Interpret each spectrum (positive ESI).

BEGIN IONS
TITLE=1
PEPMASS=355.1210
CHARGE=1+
163.0407 58 C9H7O3+ (C11H12O3 lost)
248.0852 23
249.0887 21 C17H13O2+ (C3H6O4 lost)
252.0792 20
253.0869 70 C16H13O3+ (C4H6O3 lost)
263.0978 21
265.0545 36
267.1006 43 C17H15O3+ (C3H4O3 lost)
276.0801 42
277.0859 64 C18H13O3+ (C2H6O3 lost)
278.0907 23
279.0720 21
280.0740 35
282.0559 52
291.1026 72
292.1049 19
293.0858 31
294.0884 18
295.0980 75 C18H15O4+ (C2H4O2 lost)
319.0983 100 C20H15O4+ (2 H2O lost)
320.1017 19
337.1095 55 C20H17O5+ (H2O lost)
END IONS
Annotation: Likely formula C20H18O6 ([M+H]+, ion C20H19O6+). (p = 0.96). Elutes at 2.2 min.

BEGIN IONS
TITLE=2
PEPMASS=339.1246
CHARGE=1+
239.0730 52 C15H11O3+ (C5H8O2 lost)
240.0788 24
251.1051 57 C17H15O2+ (C3H4O3 lost)
252.0807 23
253.0862 45 C16H13O3+ (C4H6O2 lost)
261.0929 45 C18H13O2+ (C2H6O3 lost)
262.0964 32
264.0776 24
265.0934 22
267.1008 24 C17H15O3+ (C3H4O2 lost)
275.1054 41 C19H15O2+ (CH2O2 + H2O lost)
276.0941 24
277.0875 71 C18H13O3+ (C2H6O2 lost)
278.0929 48
279.1006 100 C18H15O3+ (C2H4O2 lost)
291.1030 31
293.1154 63 C19H17O3+ (CH2O2 lost)
297.1109 62 C18H17O4+ (C2H2O lost)
303.0947 22
319.0934 33
321.1115 58 C20H17O4+ (H2O lost)
339.1243 45 C20H19O5+ precursor
END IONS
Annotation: Composition C20H19O5+; not identified further. (p = 1.00). Elutes at 2.2 min.

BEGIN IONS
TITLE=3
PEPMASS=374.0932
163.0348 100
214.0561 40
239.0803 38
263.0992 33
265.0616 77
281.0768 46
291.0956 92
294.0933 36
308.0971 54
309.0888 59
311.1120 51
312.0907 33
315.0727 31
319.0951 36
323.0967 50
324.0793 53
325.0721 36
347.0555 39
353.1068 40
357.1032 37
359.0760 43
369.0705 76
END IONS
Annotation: Unknown. Elutes at 2.2 min.

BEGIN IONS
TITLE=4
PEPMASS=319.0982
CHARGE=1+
220.0569 3
237.0950 4
247.0784 5
248.0820 13
249.0874 3
259.0760 8 C18H11O2+ (C2H4O2 lost)
260.0839 7
261.0899 5 C18H13O2+ (C2H2O2 lost)
263.0743 16
264.0779 5
275.0776 4
276.0793 13
277.0869 4 C18H13O3+ (C2H2O lost)
278.0945 5
279.1049 7
290.0941 2
291.1025 100
292.1051 22
293.1154 4
303.1039 4
304.0893 3
319.0948 6 C20H15O4+ precursor
END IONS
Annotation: Composition C20H15O4+; not identified further. (p = 0.98). Elutes at 2.5 min.

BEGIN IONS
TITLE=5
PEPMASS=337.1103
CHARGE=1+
245.0972 8 C18H13O+ (C2H4O4 lost)
248.0846 9
249.0858 6
253.0861 14 C16H13O3+ (C4H4O2 lost)
261.0905 9 C18H13O2+ (C2H4O3 lost)
273.0921 11 C19H13O2+ (CH2O2 + H2O lost)
276.0801 18
277.0829 11 C18H13O3+ (C2H4O2 lost)
278.0917 6
279.0787 7
289.0864 8
290.0943 8
291.1029 49
292.1043 10
293.1187 11 C19H17O3+ (CO2 lost)
295.0993 27 C18H15O4+ (C2H2O lost)
296.1021 9
297.1117 8
319.0984 100 C20H15O4+ (H2O lost)
320.1016 20
321.1132 23
337.1087 7 C20H17O5+ precursor
END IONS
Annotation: Level 3: C20H16O5 | [M+H]+ | 3-hydroxy-8-methoxy-3-methyl-2,4-dihydrobenzo[a]anthracene-1,7,12-trione or isomer | COc1cccc2c1C(=O)c1ccc3c(c1C2=O)C(=O)CC(C)(O)C3. Class: Phenylpropanoids and polyketides / Angucyclines. Elutes at 2.5 min.

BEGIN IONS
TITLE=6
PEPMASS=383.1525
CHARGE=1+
135.0453 7 C8H7O2+
201.0568 7 C12H9O3+ (C10H14O3 lost)
263.1095 7 C18H15O2+ (C4H8O4 lost)
276.0800 10
290.0970 6
291.1028 95
292.1056 20
293.0863 13
294.0904 10
301.1228 7 C21H17O2+ (CH6O4 lost)
304.1080 7
305.1191 14 C20H17O3+ (C2H6O3 lost)
309.1143 42 C19H17O4+ (C3H6O2 lost)
310.1220 10
314.0938 13
323.1266 15 C20H19O4+ (C2H4O2 lost)
329.1191 26 C22H17O3+ (3 H2O lost)
330.1194 8
347.1294 52 C22H19O4+ (2 H2O lost)
348.1292 14
365.1399 100 C22H21O5+ (H2O lost)
366.1404 25
END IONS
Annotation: Likely formula C22H22O6 ([M+H]+, ion C22H23O6+). (p = 0.96). Elutes at 2.6 min.

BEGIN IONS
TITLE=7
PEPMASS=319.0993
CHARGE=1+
192.0574 7
217.0943 7
220.0621 9
232.0929 8
237.0924 12 C16H13O2+ (C4H2O2 lost)
248.0768 21
259.0767 12 C18H11O2+ (C2H4O2 lost)
260.0815 24
261.0890 27 C18H13O2+ (C2H2O2 lost)
262.0956 9
263.0720 62 C17H11O3+ (C3H4O lost)
264.0755 18
274.0927 10
275.0960 9
276.0800 28
277.0854 9
278.0929 16
279.1020 25
288.0781 15
291.1034 100
292.1059 27
303.1031 18
END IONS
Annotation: Composition C20H15O4+; not identified further. (p = 0.96). Elutes at 2.7 min.

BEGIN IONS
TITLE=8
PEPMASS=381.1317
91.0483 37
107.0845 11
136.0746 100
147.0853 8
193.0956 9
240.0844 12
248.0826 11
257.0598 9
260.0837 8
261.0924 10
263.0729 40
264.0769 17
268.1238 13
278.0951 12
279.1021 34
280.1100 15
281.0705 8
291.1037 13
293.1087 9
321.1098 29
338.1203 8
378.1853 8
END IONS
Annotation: Not annotated. Elutes at 3.0 min.

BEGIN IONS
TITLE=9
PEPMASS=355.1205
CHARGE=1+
147.0425 13 C9H7O2+
163.0399 37 C9H7O3+ (C11H12O3 lost)
164.0427 4
187.0760 13 C12H11O2+ (C8H8O4 lost)
205.0854 12 C12H13O3+ (C8H6O3 lost)
237.0558 6 C15H9O3+ (C5H10O3 lost)
253.0862 6 C16H13O3+ (C4H6O3 lost)
265.0513 65 C16H9O4+ (C4H10O2 lost)
266.0554 9
279.0684 9 C17H11O4+ (C3H8O2 lost)
281.0805 7 C17H13O4+ (C3H6O2 lost)
291.0947 4
295.0975 8 C18H15O4+ (C2H4O2 lost)
305.0833 13 C19H13O4+ (CH6O2 lost)
306.0887 6
313.1085 4 C18H17O5+ (C2H2O lost)
319.0961 4
323.0928 100 C19H15O5+ (CH4O lost)
324.0967 16
337.1088 22 C20H17O5+ (H2O lost)
338.1109 4
355.1172 5 C20H19O6+ precursor
END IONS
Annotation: Composition C20H19O6+; not identified further. (p = 0.96). Elutes at 3.0 min.

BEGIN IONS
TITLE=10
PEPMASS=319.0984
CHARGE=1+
247.0757 3
248.0847 19
249.0874 4
259.0776 10 C18H11O2+ (C2H4O2 lost)
260.0809 3
263.0767 4
275.0732 5 C18H11O3+ (C2H4O lost)
276.0789 17
277.0812 2
279.1030 2
291.1031 100
292.1058 23
293.1140 3
END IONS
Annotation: Composition C20H15O4+; not identified further. (p = 0.98). Elutes at 3.1 min.

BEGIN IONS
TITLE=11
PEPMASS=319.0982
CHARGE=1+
247.0806 3
248.0846 16
249.0871 4
259.0759 9 C18H11O2+ (C2H4O2 lost)
260.0832 3
263.0764 4
275.0731 5 C18H11O3+ (C2H4O lost)
276.0792 17
279.1031 3
291.1034 100
292.1064 21
293.1151 2
END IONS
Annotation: Composition C20H15O4+; not identified further. (p = 0.98). Elutes at 3.2 min.

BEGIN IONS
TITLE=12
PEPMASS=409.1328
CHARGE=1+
121.0616 12
275.1054 12 C19H15O2+ (C4H6O5 lost)
279.1031 63 C18H15O3+ (C5H6O4 lost)
291.1020 100
292.1037 23
293.1159 16 C19H17O3+ (C4H4O4 lost)
302.0945 15
303.1028 93 C20H15O3+ (C3H6O4 lost)
304.1070 25
305.1093 12
314.0927 12
315.0964 11
317.0847 79
318.0858 23
320.1067 15
321.1120 20 C20H17O4+ (C3H4O3 lost)
330.0933 14
331.0969 16 C21H15O4+ (C2H6O3 lost)
345.1153 13 C22H17O4+ (CH2O2 + H2O lost)
347.1274 37 C22H19O4+ (CH2O3 lost)
348.1327 12
373.1068 18 C23H17O5+ (2 H2O lost)
END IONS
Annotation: Composition C23H21O7+; not identified further. (p = 0.94). Elutes at 3.4 min.

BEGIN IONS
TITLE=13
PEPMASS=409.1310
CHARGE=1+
121.0627 15
261.0918 8 C18H13O2+ (C5H8O5 lost)
275.1060 12 C19H15O2+ (C4H6O5 lost)
277.0947 12
279.1042 59 C18H15O3+ (C5H6O4 lost)
280.1105 9
291.1025 93
292.1050 22
293.1183 12 C19H17O3+ (C4H4O4 lost)
302.0959 15
303.1038 100 C20H15O3+ (C3H6O4 lost)
304.1043 29
317.0905 23
318.0970 8
320.1069 19
321.1124 25 C20H17O4+ (C3H4O3 lost)
330.0961 9
331.0938 15 C21H15O4+ (C2H6O3 lost)
345.1111 13 C22H17O4+ (CH2O2 + H2O lost)
347.1260 35 C22H19O4+ (CH2O3 lost)
348.1308 13
373.1101 9 C23H17O5+ (2 H2O lost)
END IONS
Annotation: Composition C23H21O7+; not identified further. (p = 0.94). Elutes at 3.5 min.

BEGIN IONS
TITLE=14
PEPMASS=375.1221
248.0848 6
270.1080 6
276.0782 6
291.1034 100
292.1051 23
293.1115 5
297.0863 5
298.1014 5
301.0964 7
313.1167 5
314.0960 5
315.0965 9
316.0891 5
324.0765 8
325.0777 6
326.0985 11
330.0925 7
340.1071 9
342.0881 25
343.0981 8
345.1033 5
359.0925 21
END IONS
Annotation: No annotation. Elutes at 3.6 min.

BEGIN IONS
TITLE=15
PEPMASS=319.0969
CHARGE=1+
121.0636 4
185.0606 3
232.0888 3
233.0933 2
247.0782 3
248.0834 14
249.0878 4
250.0958 2
259.0778 11 C18H11O2+ (C2H4O2 lost)
260.0761 5
263.0741 3
264.0853 3
273.0988 3
275.0902 5
276.0785 14
277.0858 5 C18H13O3+ (C2H2O lost)
279.1045 8
288.0822 4
291.1016 100
292.1054 26
293.1166 2
303.1020 6
END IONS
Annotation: Composition C20H15O4+; not identified further. (p = 0.98). Elutes at 3.8 min.

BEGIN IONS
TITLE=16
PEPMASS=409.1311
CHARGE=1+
121.0630 9 C8H9O+
261.0916 7 C18H13O2+ (C5H8O5 lost)
275.1057 10 C19H15O2+ (C4H6O5 lost)
277.0926 6
279.1036 61 C18H15O3+ (C5H6O4 lost)
280.1081 11
291.1028 97
292.1052 21
293.1177 17 C19H17O3+ (C4H4O4 lost)
302.0937 13
303.1034 100 C20H15O3+ (C3H6O4 lost)
304.1059 20
317.0883 29
318.0891 8
320.1056 25
321.1142 32 C20H17O4+ (C3H4O3 lost)
322.1144 7
330.0941 6
331.0967 11 C21H15O4+ (C2H6O3 lost)
345.1132 14 C22H17O4+ (CH2O2 + H2O lost)
347.1274 18 C22H19O4+ (CH2O3 lost)
391.1166 10 C23H19O6+ (H2O lost)
END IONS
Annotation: Composition C23H21O7+; not identified further. (p = 0.94). Elutes at 3.8 min.

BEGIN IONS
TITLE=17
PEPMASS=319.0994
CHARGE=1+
202.0779 3
245.0976 4 C18H13O+ (C2H2O3 lost)
247.0774 4 C17H11O2+ (C3H4O2 lost)
248.0852 5
258.0690 3
259.0745 3 C18H11O2+ (C2H4O2 lost)
260.0832 2
261.0901 4 C18H13O2+ (C2H2O2 lost)
273.0939 11 C19H13O2+ (CH2O2 lost)
274.0973 3
275.0786 4
276.0786 17
277.0824 4
287.0721 3
289.0812 4
291.1026 14
301.0872 8 C20H13O3+ (H2O lost)
302.0919 4
303.0762 2
304.0754 79
305.0781 15
319.0986 100 C20H15O4+ precursor
END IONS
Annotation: Composition C20H15O4+; not identified further. (p = 1.00). Elutes at 4.2 min.

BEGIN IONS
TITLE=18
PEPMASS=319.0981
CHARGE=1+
202.0759 4
245.0957 6 C18H13O+ (C2H2O3 lost)
247.0755 6 C17H11O2+ (C3H4O2 lost)
248.0854 7
258.0683 4
259.0735 4 C18H11O2+ (C2H4O2 lost)
261.0906 5 C18H13O2+ (C2H2O2 lost)
272.0850 3
273.0918 13 C19H13O2+ (CH2O2 lost)
274.0939 3
275.0823 4
276.0785 17
287.0678 4 C19H11O3+ (CH4O lost)
289.0787 5
291.1023 19
292.1055 4
301.0880 11 C20H13O3+ (H2O lost)
302.0911 4
303.0785 3
304.0746 80
305.0775 13
319.0973 100 C20H15O4+ precursor
END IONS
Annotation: Composition C20H15O4+; not identified further. (p = 1.00). Elutes at 4.3 min.

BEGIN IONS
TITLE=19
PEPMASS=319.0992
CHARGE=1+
157.0671 6
232.0868 4
246.0865 4
248.0866 20
249.0912 5
259.0754 4 C18H11O2+ (C2H4O2 lost)
260.0863 6
263.0778 5
273.0887 8 C19H13O2+ (CH2O2 lost)
275.0781 8
276.0776 24
277.0823 7
279.1105 10
291.1048 100
292.1072 23
293.1071 6
301.0943 4
302.0926 4
303.1044 19
304.0702 17
305.0839 5 C19H13O4+ (CH2 lost)
319.0970 40 C20H15O4+ precursor
END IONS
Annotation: Composition C20H15O4+; not identified further. (p = 0.98). Elutes at 4.5 min.

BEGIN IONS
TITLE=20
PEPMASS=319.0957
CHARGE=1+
231.0852 4
232.0847 2
245.0933 2
247.0779 7 C17H11O2+ (C3H4O2 lost)
248.0847 24
249.0896 3
259.0764 10 C18H11O2+ (C2H4O2 lost)
260.0848 4
263.0976 2
271.0717 2
273.0855 5
275.0936 3
276.0791 14
279.1005 3
291.1016 100
292.1049 18
293.1113 6
301.0911 3
303.1064 9
304.0739 13
305.0952 2
319.0977 12 C20H15O4+ precursor
END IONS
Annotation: Composition C20H15O4+; not identified further. (p = 0.98). Elutes at 4.6 min.

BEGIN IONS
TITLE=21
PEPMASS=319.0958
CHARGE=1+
247.0739 4
248.0849 16
249.0968 3
259.0743 6 C18H11O2+ (C2H4O2 lost)
260.0765 4
261.0923 3
263.0834 2
273.0888 3
275.0825 3
276.0776 13
277.0884 3
279.1001 4
288.0720 3
291.1027 100
292.1084 20
303.1058 8
304.0732 4
319.0997 10 C20H15O4+ precursor
END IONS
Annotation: Composition C20H15O4+; not identified further. (p = 0.98). Elutes at 4.7 min.

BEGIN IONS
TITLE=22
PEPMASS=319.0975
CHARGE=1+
232.0876 5
235.0773 6 C16H11O2+ (C4H4O2 lost)
247.0736 5 C17H11O2+ (C3H4O2 lost)
248.0860 17
249.0928 7 C17H13O2+ (C3H2O2 lost)
259.0715 23
260.0840 8
261.0925 4 C18H13O2+ (C2H2O2 lost)
263.0759 4
273.0895 11 C19H13O2+ (CH2O2 lost)
275.0858 6
276.0768 19
277.0820 6
279.0989 8
289.0862 4
289.1642 4
290.0944 4
291.1013 100
292.1071 28
301.0873 7 C20H13O3+ (H2O lost)
303.1010 15
304.0749 19
END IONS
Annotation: Composition C20H15O4+; not identified further. (p = 0.98). Elutes at 4.7 min.

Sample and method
Source: Streptomyces sp. QL37
Mass spectrometer: microTOF LC
Preparation in this study: Culture extracts diluted 1:10 and analysed by microTOF LC-MS; media controls diluted 1:10 or 1:100.
Sample metadata: genotype: knockout of lugS; medium: minimal medium (MM)
Dataset: Streptomyces species QL37 standards
Tags: standards, pure compounds
